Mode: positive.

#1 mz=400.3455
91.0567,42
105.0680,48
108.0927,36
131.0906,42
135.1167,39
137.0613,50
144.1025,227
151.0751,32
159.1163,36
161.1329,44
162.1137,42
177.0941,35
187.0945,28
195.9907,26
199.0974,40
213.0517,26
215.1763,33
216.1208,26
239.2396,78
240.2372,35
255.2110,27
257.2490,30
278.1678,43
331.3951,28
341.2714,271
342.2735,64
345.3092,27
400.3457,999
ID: Ion formula C23H46NO4+; adduct and structure open. Likely class: Fatty Acyls. RT = 574 s.
Assigned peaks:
  m/z 135.1167 C10H15+
  m/z 137.0613 C8H9O2+
  m/z 144.1025 C7H14NO2+
  m/z 151.0751 C9H11O2+
  m/z 159.1163 C12H15+
  m/z 161.1329 C12H17+
  m/z 162.1137 C7H16NO3+
  m/z 199.0974 C10H15O4+
  m/z 239.2396 C16H31O+ (loss of C7H15NO3)
  m/z 257.2490 C16H33O2+ (loss of C7H13NO2)
  m/z 341.2714 C20H37O4+ (loss of C3H9N)
  m/z 400.3457 C23H46NO4+ (precursor)

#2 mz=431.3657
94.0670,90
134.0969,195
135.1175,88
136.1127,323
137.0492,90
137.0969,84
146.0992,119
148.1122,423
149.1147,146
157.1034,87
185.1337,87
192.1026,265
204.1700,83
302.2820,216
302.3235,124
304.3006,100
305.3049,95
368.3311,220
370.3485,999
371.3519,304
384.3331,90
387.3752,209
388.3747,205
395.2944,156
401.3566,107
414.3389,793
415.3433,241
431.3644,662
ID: Ion formula C27H47N2O2+; adduct and structure open. RT = 575 s.
Assigned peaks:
  m/z 94.0670 C6H8N+
  m/z 134.0969 C9H12N+
  m/z 135.1175 C10H15+
  m/z 136.1127 C9H14N+
  m/z 137.0969 C9H13O+
  m/z 148.1122 C10H14N+
  m/z 185.1337 C14H17+
  m/z 192.1026 C11H14NO2+
  m/z 304.3006 C21H38N+ (loss of C6H9NO2)
  m/z 368.3311 C26H42N+ (loss of CH5NO2)
  m/z 370.3485 C26H44N+ (loss of CH3NO2)
  m/z 387.3752 C26H47N2+ (loss of CO2)
  m/z 401.3566 C26H45N2O+ (loss of CH2O)
  m/z 414.3389 C27H44NO2+ (loss of NH3)
  m/z 431.3644 C27H47N2O2+ (precursor)

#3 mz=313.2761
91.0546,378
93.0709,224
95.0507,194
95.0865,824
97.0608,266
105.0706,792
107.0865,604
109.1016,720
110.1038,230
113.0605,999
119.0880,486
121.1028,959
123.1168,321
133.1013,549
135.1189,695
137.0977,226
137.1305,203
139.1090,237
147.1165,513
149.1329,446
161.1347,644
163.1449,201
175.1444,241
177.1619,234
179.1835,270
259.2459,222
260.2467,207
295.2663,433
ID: Ion formula C19H37O3+; adduct and structure open. RT = 579 s.
Assigned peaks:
  m/z 91.0546 C7H7+
  m/z 93.0709 C7H9+
  m/z 95.0507 C6H7O+
  m/z 95.0865 C7H11+
  m/z 105.0706 C8H9+
  m/z 107.0865 C8H11+
  m/z 109.1016 C8H13+
  m/z 113.0605 C6H9O2+
  m/z 121.1028 C9H13+ (loss of C10H24O3)
  m/z 123.1168 C9H15+ (loss of C10H22O3)
  m/z 133.1013 C10H13+ (loss of C9H24O3)
  m/z 135.1189 C10H15+ (loss of C9H22O3)
  m/z 137.0977 C9H13O+ (loss of C10H24O2)
  m/z 147.1165 C11H15+ (loss of C8H22O3)
  m/z 149.1329 C11H17+ (loss of C8H20O3)
  m/z 295.2663 C19H35O2+ (loss of H2O)

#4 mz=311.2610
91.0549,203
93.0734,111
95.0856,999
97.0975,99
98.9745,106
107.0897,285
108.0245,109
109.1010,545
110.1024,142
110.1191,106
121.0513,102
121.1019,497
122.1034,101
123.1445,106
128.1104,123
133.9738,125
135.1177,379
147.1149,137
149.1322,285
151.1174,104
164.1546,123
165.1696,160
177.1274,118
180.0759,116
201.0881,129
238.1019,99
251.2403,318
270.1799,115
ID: Ion formula C19H35O3+; adduct and structure open. RT = 612 s.
Chance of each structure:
  S-Methoprene, COC(C)(C)CCCC(C)CC=CC(C)=CC(=O)OC(C)C as [M+H]+, p=0.07
  2-hydroxyheptadeca-3,16-dienyl acetate, C=CCCCCCCCCCCCC=CC(O)COC(C)=O as [M+H]+, p=0.04
  Avocadene 1-acetate, C=CCCCCCCCCCCCC(O)CC(O)COC(C)=O as [M+H-H2O]+, p=0.04
  something else, p=0.85
Assigned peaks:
  m/z 91.0549 C7H7+
  m/z 95.0856 C7H11+
  m/z 109.1010 C8H13+
  m/z 121.1019 C9H13+ (loss of C10H22O3)
  m/z 135.1177 C10H15+ (loss of C9H20O3)
  m/z 149.1322 C11H17+ (loss of C8H18O3)
  m/z 251.2403 C17H31O+ (loss of C2H4O2)

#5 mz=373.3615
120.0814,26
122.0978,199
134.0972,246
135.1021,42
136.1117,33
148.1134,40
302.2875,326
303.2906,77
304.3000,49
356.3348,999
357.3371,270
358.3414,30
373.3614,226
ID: Ion formula C25H45N2+; adduct and structure open. RT = 618 s.
Assigned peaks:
  m/z 122.0978 C8H12N+
  m/z 134.0972 C9H12N+
  m/z 148.1134 C10H14N+
  m/z 302.2875 C21H36N+ (loss of C4H9N)
  m/z 304.3000 C21H38N+ (loss of C4H7N)
  m/z 356.3348 C25H42N+ (loss of NH3)
  m/z 373.3614 C25H45N2+ (precursor)

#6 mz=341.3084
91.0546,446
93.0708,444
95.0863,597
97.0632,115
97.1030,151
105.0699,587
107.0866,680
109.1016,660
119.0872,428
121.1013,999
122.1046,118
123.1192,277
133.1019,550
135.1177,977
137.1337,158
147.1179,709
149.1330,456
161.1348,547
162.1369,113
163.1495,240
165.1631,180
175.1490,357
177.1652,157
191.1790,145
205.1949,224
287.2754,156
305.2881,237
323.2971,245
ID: Ion formula C21H41O3+; adduct and structure open. RT = 630 s.
Assigned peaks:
  m/z 91.0546 C7H7+
  m/z 93.0708 C7H9+
  m/z 95.0863 C7H11+
  m/z 97.1030 C7H13+
  m/z 105.0699 C8H9+
  m/z 107.0866 C8H11+
  m/z 109.1016 C8H13+
  m/z 119.0872 C9H11+
  m/z 121.1013 C9H13+
  m/z 133.1019 C10H13+
  m/z 135.1177 C10H15+
  m/z 137.1337 C10H17+
  m/z 147.1179 C11H15+ (loss of C10H26O3)
  m/z 149.1330 C11H17+ (loss of C10H24O3)
  m/z 163.1495 C12H19+ (loss of C9H22O3)
  m/z 165.1631 C12H21+ (loss of C9H20O3)
  m/z 175.1490 C13H19+ (loss of C8H22O3)
  m/z 177.1652 C13H21+ (loss of C8H20O3)
  m/z 287.2754 C21H35+ (loss of 3 H2O)
  m/z 323.2971 C21H39O2+ (loss of H2O)

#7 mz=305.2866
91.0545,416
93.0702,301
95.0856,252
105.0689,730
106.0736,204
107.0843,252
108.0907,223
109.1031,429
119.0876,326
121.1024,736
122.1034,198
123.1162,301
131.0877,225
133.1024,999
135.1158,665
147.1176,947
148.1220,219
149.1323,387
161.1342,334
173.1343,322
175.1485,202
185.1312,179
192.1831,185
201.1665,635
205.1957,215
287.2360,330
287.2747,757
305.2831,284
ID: Ion formula probably C21H37O+. Co-elutes with scan 6, which gives this ion as a fragment: possibly formed in the source. RT = 631 s.
Assigned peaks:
  m/z 91.0545 C7H7+
  m/z 93.0702 C7H9+
  m/z 95.0856 C7H11+
  m/z 105.0689 C8H9+
  m/z 109.1031 C8H13+ (loss of C13H24O)
  m/z 121.1024 C9H13+ (loss of C12H24O)
  m/z 123.1162 C9H15+ (loss of C12H22O)
  m/z 133.1024 C10H13+ (loss of C11H24O)
  m/z 147.1176 C11H15+ (loss of C10H22O)
  m/z 149.1323 C11H17+ (loss of C10H20O)
  m/z 161.1342 C12H17+ (loss of C9H20O)
  m/z 175.1485 C13H19+ (loss of C8H18O)
  m/z 205.1957 C15H25+ (loss of C6H12O)
  m/z 287.2747 C21H35+ (loss of H2O)
  m/z 305.2831 C21H37O+ (precursor)

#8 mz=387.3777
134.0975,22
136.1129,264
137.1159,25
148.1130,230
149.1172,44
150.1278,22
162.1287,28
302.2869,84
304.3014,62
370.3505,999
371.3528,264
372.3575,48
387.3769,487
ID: Ion formula C26H47N2+; adduct and structure open. RT = 636 s.
Assigned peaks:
  m/z 136.1129 C9H14N+
  m/z 148.1130 C10H14N+
  m/z 302.2869 C21H36N+ (loss of C5H11N)
  m/z 304.3014 C21H38N+ (loss of C5H9N)
  m/z 370.3505 C26H44N+ (loss of NH3)
  m/z 387.3769 C26H47N2+ (precursor)

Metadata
Listed for the study as a whole: Homo sapiens, Rattus norvegicus
Mass spectrometer: maXis
Preparation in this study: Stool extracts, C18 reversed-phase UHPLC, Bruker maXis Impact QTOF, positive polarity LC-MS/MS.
Material: stool
Method: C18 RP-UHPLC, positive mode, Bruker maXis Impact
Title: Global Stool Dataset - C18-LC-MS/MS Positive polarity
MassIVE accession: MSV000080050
